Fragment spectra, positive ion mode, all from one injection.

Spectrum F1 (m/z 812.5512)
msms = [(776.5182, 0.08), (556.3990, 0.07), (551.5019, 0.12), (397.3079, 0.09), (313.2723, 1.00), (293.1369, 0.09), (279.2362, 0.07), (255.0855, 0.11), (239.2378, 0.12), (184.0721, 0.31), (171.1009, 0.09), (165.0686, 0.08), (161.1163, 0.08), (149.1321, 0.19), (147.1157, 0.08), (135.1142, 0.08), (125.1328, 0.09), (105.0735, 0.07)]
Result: Lipid: SQDG 16:0_16:0 (C41H78O12S, [M+NH4]+). It comes off at 878 s.
Peaks: 105.0735: C5H13S+; 125.1328: C9H17+; 147.1157: C11H15+; 149.1321: C11H17+; 161.1163: C8H17O3+; 165.0686: C13H9+; 171.1009: C9H15O3+; 239.2378: C16H31O+; 255.0855: C12H15O6+; 313.2723: C19H37O3+; 397.3079: C27H41O2+; 551.5019: C35H67O4+; 556.3990: C27H58NO10+

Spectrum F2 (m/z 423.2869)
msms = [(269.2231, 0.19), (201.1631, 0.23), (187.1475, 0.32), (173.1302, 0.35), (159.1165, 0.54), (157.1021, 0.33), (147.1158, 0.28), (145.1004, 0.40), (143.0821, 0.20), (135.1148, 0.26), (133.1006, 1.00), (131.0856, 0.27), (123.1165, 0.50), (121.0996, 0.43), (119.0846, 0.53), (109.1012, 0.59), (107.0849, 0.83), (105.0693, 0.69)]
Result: Formula only (level 4): ion C28H39O3+; adduct uncertain. It comes off at 915 s.
Peaks: 105.0693: C8H9+; 107.0849: C8H11+; 109.1012: C8H13+; 119.0846: C9H11+; 123.1165: C9H15+; 131.0856: C10H11+; 145.1004: C11H13+; 147.1158: C11H15+; 159.1165: C12H15+; 187.1475: C14H19+; 201.1631: C15H21+; 269.2231: C20H29+

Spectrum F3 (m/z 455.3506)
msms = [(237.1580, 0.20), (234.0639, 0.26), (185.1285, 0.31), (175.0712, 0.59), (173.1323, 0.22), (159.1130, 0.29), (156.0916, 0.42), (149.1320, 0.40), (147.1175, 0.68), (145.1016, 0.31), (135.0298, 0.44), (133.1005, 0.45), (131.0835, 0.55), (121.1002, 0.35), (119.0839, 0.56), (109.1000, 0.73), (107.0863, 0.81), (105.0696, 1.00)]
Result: Composition C30H47O3+; not identified further. It comes off at 939 s.
Peaks: 105.0696: C8H9+; 107.0863: C8H11+; 109.1000: C8H13+; 119.0839: C9H11+; 145.1016: C11H13+; 147.1175: C11H15+; 149.1320: C11H17+; 173.1323: C13H17+

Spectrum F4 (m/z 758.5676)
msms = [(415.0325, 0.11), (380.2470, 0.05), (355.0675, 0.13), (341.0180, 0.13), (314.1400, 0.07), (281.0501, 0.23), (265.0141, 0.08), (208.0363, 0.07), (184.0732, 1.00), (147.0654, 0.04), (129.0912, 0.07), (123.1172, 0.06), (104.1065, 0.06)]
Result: phosphatidylcholine; PC 34:2; C42H80NO8P; [M+H]+. It comes off at 1298 s.
Peaks: 104.1065: C5H14NO+; 123.1172: C9H15+; 129.0912: C7H13O2+; 147.0654: C6H11O4+; 184.0732: C5H15NO4P+; 208.0363: C6H11NO5P+; 314.1400: C18H20NO4+

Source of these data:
Sample origin: Oldenlandia diffusa
MS platform: 6545 Q-TOF LC/MS
Preparation in this study: 50% ethanol extract; LC-Q-TOF (Agilent 6545), positive ion mode, data-dependent acquisition.
Extract: 50% ethanol
Material: herbal medicine (traditional Chinese medicine) extract
Data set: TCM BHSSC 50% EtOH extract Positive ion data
Keywords: TCM, 50% EtOH extract
